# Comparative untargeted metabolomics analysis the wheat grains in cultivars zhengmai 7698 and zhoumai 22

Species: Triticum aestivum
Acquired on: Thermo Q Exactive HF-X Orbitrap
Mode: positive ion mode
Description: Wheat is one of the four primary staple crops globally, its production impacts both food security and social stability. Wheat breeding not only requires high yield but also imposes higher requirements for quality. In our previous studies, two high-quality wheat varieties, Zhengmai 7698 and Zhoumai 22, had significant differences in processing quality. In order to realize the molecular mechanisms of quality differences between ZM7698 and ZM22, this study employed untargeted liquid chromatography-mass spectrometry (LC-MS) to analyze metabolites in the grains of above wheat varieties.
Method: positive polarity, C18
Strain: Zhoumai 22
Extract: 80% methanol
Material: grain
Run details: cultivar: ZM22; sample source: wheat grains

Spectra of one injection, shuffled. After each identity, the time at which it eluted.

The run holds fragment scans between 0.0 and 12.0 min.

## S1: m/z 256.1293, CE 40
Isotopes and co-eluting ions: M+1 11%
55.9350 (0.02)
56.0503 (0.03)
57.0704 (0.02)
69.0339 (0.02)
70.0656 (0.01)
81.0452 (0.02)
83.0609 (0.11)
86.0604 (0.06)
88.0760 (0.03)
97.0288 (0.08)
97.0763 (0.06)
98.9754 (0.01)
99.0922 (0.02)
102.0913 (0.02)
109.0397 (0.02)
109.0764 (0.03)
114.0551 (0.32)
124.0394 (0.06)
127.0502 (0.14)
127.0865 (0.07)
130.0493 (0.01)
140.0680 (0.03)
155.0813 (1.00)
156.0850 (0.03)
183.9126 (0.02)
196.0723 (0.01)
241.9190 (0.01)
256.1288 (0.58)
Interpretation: The ion is C11H18N3O4+. Class: Carboxylic acids and derivatives. (p = 0.96). It comes off at 2.2 min.
Annotated peaks: 256.1288 precursor | 155.0813 C7H11N2O2+ | 127.0865 C6H11N2O+ | 127.0502 C5H7N2O2+ | 124.0394 C6H6NO2+ | 114.0551 C5H8NO2+ | 97.0763 C5H9N2+ | 97.0288 C5H5O2+ | 86.0604 C4H8NO+ | 83.0609 C4H7N2+

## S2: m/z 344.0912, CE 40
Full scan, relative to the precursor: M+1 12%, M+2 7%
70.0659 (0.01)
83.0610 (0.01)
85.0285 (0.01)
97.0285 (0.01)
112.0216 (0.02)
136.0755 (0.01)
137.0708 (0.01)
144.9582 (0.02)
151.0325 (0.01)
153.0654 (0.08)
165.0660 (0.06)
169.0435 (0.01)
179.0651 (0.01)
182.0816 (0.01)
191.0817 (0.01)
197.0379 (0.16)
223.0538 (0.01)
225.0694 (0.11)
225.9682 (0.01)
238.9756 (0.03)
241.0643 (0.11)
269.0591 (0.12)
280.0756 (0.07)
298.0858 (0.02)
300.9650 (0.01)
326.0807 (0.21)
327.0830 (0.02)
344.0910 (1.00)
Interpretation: Likely formula C13H17N3O6S ([M+H]+, ion C13H18N3O6S+). (p = 0.71). It comes off at 2.2 min.
Annotated peaks: 344.0910 precursor | 326.0807 C13H16N3O5S+ | 298.0858 C12H16N3O4S+ | 280.0756 C12H14N3O3S+ | 269.0591 C11H13N2O4S+ | 241.0643 C10H13N2O3S+ | 225.0694 C10H13N2O2S+ | 223.0538 C10H11N2O2S+ | 197.0379 C8H9N2O2S+ | 191.0817 C10H11N2O2+ | 182.0816 C9H12NO3+ | 179.0651 C9H11N2S+ | 169.0435 C7H9N2OS+ | 165.0660 C8H9N2O2+ | 153.0654 C7H9N2O2+ | 151.0325 C7H7N2S+ | 137.0708 C7H9N2O+ | 136.0755 C8H10NO+ | 112.0216 C5H6NS+ | 97.0285 C5H5O2+ | 85.0285 C4H5O2+ | 83.0610 C4H7N2+ | 70.0659 C4H8N+

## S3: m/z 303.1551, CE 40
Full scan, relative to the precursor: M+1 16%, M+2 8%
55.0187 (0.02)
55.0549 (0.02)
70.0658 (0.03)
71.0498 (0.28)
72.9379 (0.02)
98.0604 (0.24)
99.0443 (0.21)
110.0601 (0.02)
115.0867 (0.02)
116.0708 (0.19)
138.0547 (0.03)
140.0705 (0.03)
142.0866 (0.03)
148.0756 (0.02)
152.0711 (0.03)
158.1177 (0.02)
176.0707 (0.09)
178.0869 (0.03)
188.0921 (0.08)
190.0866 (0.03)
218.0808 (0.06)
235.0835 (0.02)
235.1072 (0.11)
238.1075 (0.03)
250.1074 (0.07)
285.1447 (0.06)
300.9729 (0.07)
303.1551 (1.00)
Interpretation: The ion is C13H23N2O6+. Class: Carboxylic acids and derivatives. (p = 0.99). It comes off at 2.0 min.
Annotated peaks: 303.1551 precursor | 285.1447 C13H21N2O5+ | 250.1074 C13H16NO4+ | 238.1075 C12H16NO4+ | 218.0808 C12H12NO3+ | 190.0866 C11H12NO2+ | 188.0921 C8H14NO4+ | 178.0869 C10H12NO2+ | 176.0707 C10H10NO2+ | 158.1177 C8H16NO2+ | 152.0711 C8H10NO2+ | 148.0756 C9H10NO+ | 142.0866 C7H12NO2+ | 140.0705 C7H10NO2+ | 138.0547 C7H8NO2+ | 116.0708 C5H10NO2+ | 115.0867 C5H11N2O+ | 110.0601 C6H8NO+ | 99.0443 C5H7O2+ | 98.0604 C5H8NO+ | 71.0498 C4H7O+ | 70.0658 C4H8N+ | 55.0549 C4H7+ | 55.0187 C3H3O+

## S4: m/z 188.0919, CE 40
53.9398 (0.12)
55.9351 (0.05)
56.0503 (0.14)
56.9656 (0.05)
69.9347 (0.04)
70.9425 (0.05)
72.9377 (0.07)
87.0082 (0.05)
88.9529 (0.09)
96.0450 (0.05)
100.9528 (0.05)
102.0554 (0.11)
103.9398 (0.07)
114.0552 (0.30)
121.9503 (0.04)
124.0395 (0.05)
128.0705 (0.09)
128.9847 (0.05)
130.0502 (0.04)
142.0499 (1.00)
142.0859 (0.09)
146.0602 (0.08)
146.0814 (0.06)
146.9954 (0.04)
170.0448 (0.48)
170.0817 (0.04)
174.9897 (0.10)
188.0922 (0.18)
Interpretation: The ion is C8H14NO4+. Class: Carboxylic acids and derivatives. (p = 1.00). It comes off at 2.4 min.
Annotated peaks: 188.0922 precursor | 146.0814 C6H12NO3+ | 142.0859 C7H12NO2+ | 142.0499 C6H8NO3+ | 130.0502 C5H8NO3+ | 128.0705 C6H10NO2+ | 124.0395 C6H6NO2+ | 114.0552 C5H8NO2+ | 102.0554 C4H8NO2+ | 96.0450 C5H6NO+ | 87.0082 C3H3O3+ | 56.0503 C3H6N+

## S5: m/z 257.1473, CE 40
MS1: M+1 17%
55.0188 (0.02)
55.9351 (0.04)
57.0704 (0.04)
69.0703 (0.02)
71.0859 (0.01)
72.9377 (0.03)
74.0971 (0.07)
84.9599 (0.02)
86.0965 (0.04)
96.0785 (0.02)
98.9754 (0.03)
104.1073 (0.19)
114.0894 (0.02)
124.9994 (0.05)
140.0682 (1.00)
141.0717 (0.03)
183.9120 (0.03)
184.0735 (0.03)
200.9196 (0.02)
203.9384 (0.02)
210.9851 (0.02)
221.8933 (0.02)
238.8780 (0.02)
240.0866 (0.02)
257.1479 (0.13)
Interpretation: The ion is C10H22N2NaO4+. (p = 0.97). It comes off at 2.7 min.
Annotated peaks: 257.1479 precursor | 140.0682 C5H11NNaO2+ | 104.1073 C5H14NO+ | 86.0965 C5H12N+ | 74.0971 C4H12N+ | 57.0704 C4H9+

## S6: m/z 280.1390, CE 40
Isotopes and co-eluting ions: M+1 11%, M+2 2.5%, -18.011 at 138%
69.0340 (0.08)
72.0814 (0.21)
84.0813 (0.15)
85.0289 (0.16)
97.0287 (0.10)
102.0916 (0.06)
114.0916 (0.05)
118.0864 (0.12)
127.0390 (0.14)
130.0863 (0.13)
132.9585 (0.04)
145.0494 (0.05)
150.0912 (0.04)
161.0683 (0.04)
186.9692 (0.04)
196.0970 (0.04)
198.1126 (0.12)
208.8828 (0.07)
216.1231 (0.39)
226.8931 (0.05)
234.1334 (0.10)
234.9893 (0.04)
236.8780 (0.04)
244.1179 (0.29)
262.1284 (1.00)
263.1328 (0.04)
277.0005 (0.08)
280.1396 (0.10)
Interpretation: Likely formula C11H21NO7 ([M+H]+, ion C11H22NO7+). Class: Carboxylic acids and derivatives. (p = 0.97). It comes off at 2.0 min.
Chance of each structure for C11H21NO7 [M+H]+: N-(1-Deoxy-1-fructosyl)valine, CC(C)C(NCC1(O)OC(CO)C(O)C1O)C(=O)O 0.09 | CC(C)C(NCC(=O)C(O)C(O)C(O)CO)C(=O)O 0.08 | N-(1-deoxy-fructopyranos-1-yl)-valine betaine, CC(C)C(NCC1(O)OCC(O)C(O)C1O)C(=O)O 0.07 | other 0.76
Annotated peaks: 280.1396 precursor | 262.1284 C11H20NO6+ | 244.1179 C11H18NO5+ | 234.1334 C10H20NO5+ | 216.1231 C10H18NO4+ | 198.1126 C10H16NO3+ | 196.0970 C10H14NO3+ | 145.0494 C6H9O4+ | 130.0863 C6H12NO2+ | 127.0390 C6H7O3+ | 118.0864 C5H12NO2+ | 114.0916 C6H12NO+ | 102.0916 C5H12NO+ | 97.0287 C5H5O2+ | 85.0289 C4H5O2+ | 84.0813 C5H10N+ | 72.0814 C4H10N+ | 69.0340 C4H5O+

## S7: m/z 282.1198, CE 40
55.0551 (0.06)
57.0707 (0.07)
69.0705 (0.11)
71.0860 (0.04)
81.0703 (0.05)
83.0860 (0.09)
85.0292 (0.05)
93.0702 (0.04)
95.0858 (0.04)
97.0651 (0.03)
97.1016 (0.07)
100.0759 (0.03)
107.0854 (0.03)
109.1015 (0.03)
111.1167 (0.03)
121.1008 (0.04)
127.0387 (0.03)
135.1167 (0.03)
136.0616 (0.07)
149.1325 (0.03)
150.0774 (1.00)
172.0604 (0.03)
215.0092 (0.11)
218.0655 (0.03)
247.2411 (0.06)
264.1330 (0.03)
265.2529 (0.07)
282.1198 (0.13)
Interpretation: The ion is C11H16N5O4+. (p = 1.00). It comes off at 2.1 min.
Annotated peaks: 282.1198 precursor | 150.0774 C6H8N5+ | 136.0616 C5H6N5+ | 97.1016 C7H13+ | 85.0292 C4H5O2+ | 83.0860 C6H11+ | 81.0703 C6H9+ | 69.0705 C5H9+ | 57.0707 C4H9+ | 55.0551 C4H7+

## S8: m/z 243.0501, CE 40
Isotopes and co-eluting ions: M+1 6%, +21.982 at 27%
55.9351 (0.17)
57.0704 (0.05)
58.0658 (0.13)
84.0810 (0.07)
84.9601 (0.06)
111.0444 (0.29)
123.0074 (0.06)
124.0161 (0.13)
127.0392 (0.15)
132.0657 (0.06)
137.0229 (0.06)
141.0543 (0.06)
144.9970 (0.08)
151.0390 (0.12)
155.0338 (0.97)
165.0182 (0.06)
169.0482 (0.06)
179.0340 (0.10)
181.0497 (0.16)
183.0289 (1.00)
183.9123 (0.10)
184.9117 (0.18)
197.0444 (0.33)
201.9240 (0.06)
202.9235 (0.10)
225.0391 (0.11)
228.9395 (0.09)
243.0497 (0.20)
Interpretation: The ion is C10H11O7+. (p = 0.95). It comes off at 2.6 min.
Annotated peaks: 243.0497 precursor | 225.0391 C10H9O6+ | 197.0444 C9H9O5+ | 183.0289 C8H7O5+ | 181.0497 C9H9O4+ | 179.0340 C9H7O4+ | 165.0182 C8H5O4+ | 155.0338 C7H7O4+ | 151.0390 C8H7O3+ | 141.0543 C7H9O3+ | 137.0229 C7H5O3+ | 127.0392 C6H7O3+ | 124.0161 C6H4O3+• | 111.0444 C6H7O2+

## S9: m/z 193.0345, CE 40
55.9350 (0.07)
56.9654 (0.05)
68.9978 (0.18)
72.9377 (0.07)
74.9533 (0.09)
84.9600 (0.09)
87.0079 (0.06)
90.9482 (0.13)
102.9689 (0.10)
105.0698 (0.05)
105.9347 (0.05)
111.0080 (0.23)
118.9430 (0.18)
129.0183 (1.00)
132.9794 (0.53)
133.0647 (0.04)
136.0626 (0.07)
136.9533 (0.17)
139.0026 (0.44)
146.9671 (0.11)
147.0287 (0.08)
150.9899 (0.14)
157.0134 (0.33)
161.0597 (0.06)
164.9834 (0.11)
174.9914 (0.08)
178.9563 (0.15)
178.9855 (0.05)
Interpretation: Likely formula C6H8O7 ([M+H]+, ion C6H9O7+). (p = 0.99). It comes off at 2.2 min.
Chance of each structure for C6H8O7 [M+H]+: Citric acid, O=C(O)CC(O)(CC(=O)O)C(=O)O 0.26 | 2-(dioxiran-3-ylmethyl)-2-hydroxybutanedioic acid, O=C(O)CC(O)(CC1OO1)C(=O)O 0.04 | other 0.70
Annotated peaks: 157.0134 C6H5O5+ | 147.0287 C5H7O5+ | 129.0183 C5H5O4+ | 111.0080 C5H3O3+ | 87.0079 C3H3O3+ | 68.9978 C3HO2+

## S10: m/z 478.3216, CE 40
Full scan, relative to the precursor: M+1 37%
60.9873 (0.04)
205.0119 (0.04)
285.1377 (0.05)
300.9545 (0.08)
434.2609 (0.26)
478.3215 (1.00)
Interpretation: The ion is C33H40N3+. (p = 0.93). It comes off at 2.4 min.
Chance of each structure: CCN=C1C=CC(=C(c2ccc(N(CC)CC)cc2)c2ccc(N(CC)CC)cc2)c2ccccc21 as [M+H]+ 0.43 | cascade blue, CCNc1cc(C(=C2C=CC(=[N+](CC)CC)C=C2)c2ccc(N(CC)CC)cc2)cc2ccccc12 as [M]+ 0.31 | other 0.26
Annotated peaks: 478.3215 precursor | 434.2609 C30H32N3+

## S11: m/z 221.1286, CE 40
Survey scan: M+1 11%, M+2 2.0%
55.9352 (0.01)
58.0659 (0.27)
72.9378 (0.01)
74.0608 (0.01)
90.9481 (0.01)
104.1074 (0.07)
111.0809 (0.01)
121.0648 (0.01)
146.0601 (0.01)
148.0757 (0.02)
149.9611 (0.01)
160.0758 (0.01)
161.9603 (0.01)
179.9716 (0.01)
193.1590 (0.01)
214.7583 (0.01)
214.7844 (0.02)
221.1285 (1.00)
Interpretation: The ion is C12H17N2O2+. (p = 0.94). It comes off at 2.0 min.
Annotated peaks: 221.1285 precursor | 160.0758 C10H10NO+ | 148.0757 C9H10NO+ | 74.0608 C3H8NO+ | 58.0659 C3H8N+

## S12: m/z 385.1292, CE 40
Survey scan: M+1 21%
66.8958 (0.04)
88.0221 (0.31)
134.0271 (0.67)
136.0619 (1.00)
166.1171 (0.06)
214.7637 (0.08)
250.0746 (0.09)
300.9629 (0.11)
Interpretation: [M+H]+ of C14H20N6O5S: S-adenosylhomocysteine, Nc1ncnc2c1ncn2C1OC(CSCCC(N)C(=O)O)C(O)C1O. Class: 5'-deoxyribonucleosides. (p = 0.91). It comes off at 2.7 min.
Chance of each structure for C14H20N6O5S [M+H]+: S-adenosylhomocysteine, Nc1ncnc2c1ncn2C1OC(CSCCC(N)C(=O)O)C(O)C1O 0.91 | other 0.09
Annotated peaks: 250.0746 C9H16NO5S+ from *C1OC(CSCCC(N)C(=O)O)C(O)C1O | 136.0619 C5H6N5+ protonated adenine | 134.0271 C4H8NO2S+ from *SCCC(N)C(=O)O | 88.0221 C3H6NS+

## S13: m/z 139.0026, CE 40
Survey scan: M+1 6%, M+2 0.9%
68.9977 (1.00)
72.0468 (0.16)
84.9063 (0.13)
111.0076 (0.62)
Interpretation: The ion is C6H3O4+. (p = 0.95). It comes off at 2.2 min.
Chance of each structure for C6H2O4 [M+H]+: cyclohex-5-ene-1,2,3,4-tetrone, O=c1ccc(=O)c(=O)c1=O 0.08 | 3,7-dioxatricyclo[4.1.1.02,4]octa-1,4,6(8)-triene-5,8-diol, Oc1c2c(O)c3c(c1O2)O3 0.04 | 3-hydroxy-7-oxabicyclo[4.1.0]hepta-1(6),3-diene-2,5-dione, O=c1cc(O)c(=O)c2oc1=2 0.04 | other 0.84
Annotated peaks: 111.0076 C5H3O3+ | 68.9977 C3HO2+

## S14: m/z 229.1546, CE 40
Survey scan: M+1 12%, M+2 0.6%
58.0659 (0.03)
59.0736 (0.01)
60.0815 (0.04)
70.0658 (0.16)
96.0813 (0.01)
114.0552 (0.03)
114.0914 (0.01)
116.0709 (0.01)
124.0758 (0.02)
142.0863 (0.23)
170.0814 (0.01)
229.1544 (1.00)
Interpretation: The ion is C11H21N2O3+. Class: Carboxylic acids and derivatives. (p = 0.99). It comes off at 2.1 min.
Annotated peaks: 229.1544 precursor | 170.0814 C8H12NO3+ | 142.0863 C7H12NO2+ | 124.0758 C7H10NO+ | 114.0914 C6H12NO+ | 114.0552 C5H8NO2+ | 70.0658 C4H8N+ | 60.0815 C3H10N+ | 58.0659 C3H8N+

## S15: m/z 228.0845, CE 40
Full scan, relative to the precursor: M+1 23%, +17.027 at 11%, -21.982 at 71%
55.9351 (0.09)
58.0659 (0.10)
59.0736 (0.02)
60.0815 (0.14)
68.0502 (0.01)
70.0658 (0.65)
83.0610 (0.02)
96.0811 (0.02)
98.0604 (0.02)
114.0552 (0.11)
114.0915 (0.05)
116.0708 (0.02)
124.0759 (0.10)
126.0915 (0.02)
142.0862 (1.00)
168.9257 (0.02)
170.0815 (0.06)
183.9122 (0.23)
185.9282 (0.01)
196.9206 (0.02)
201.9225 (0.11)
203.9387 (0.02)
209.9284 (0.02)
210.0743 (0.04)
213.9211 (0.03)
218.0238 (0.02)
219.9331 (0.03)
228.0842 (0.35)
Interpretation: The ion is C8H15NNaO5+. This ion alone may not settle the call. (p = 0.90). It comes off at 2.2 min.
Annotated peaks: 228.0842 precursor | 170.0815 C8H12NO3+ | 142.0862 C7H12NO2+ | 124.0759 C7H10NO+ | 114.0915 C6H12NO+ | 114.0552 C5H8NO2+ | 70.0658 C4H8N+ | 60.0815 C3H10N+ | 58.0659 C3H8N+

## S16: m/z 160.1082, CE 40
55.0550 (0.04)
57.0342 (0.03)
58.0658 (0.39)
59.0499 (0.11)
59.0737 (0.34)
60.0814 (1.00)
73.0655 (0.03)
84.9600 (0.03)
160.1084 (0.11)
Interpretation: The ion is C6H14N3O2+. (p = 0.99). It comes off at 2.1 min.
Annotated peaks: 160.1084 precursor | 60.0814 C3H10N+ | 59.0499 C3H7O+ | 58.0658 C3H8N+

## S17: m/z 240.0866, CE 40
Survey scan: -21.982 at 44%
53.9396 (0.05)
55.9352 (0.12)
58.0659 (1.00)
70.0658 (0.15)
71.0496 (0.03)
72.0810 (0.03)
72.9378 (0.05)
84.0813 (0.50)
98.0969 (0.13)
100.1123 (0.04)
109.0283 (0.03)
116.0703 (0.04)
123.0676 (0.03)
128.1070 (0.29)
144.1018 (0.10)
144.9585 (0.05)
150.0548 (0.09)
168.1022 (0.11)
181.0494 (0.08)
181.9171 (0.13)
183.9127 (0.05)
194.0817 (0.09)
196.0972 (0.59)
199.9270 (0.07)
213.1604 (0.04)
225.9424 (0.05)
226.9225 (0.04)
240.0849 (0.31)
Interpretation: Best ion formula, uncertain: C11H14NO5+. (p = 0.84). It comes off at 2.4 min.
Annotated peaks: 240.0849 precursor | 196.0972 C10H14NO3+ | 194.0817 C10H12NO3+ | 181.0494 C9H9O4+ | 168.1022 C9H14NO2+ | 150.0548 C8H8NO2+ | 84.0813 C5H10N+ | 70.0658 C4H8N+ | 58.0659 C3H8N+

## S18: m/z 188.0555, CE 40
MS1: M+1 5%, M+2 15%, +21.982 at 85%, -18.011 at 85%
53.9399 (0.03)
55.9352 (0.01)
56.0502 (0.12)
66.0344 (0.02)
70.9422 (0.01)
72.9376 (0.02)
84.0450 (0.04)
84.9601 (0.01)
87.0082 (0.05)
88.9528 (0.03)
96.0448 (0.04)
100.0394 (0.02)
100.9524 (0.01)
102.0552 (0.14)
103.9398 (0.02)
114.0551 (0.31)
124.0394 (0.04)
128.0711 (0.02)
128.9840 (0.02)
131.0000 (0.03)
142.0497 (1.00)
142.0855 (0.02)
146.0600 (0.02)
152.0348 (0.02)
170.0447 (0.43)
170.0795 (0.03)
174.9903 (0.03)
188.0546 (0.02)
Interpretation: The ion is C7H10NO5+. Class: Carboxylic acids and derivatives. (p = 1.00). It comes off at 2.8 min.
Annotated peaks: 188.0546 precursor | 170.0447 C7H8NO4+ | 142.0497 C6H8NO3+ | 114.0551 C5H8NO2+ | 102.0552 C4H8NO2+ | 96.0448 C5H6NO+ | 87.0082 C3H3O3+ | 84.0450 C4H6NO+ | 56.0502 C3H6N+
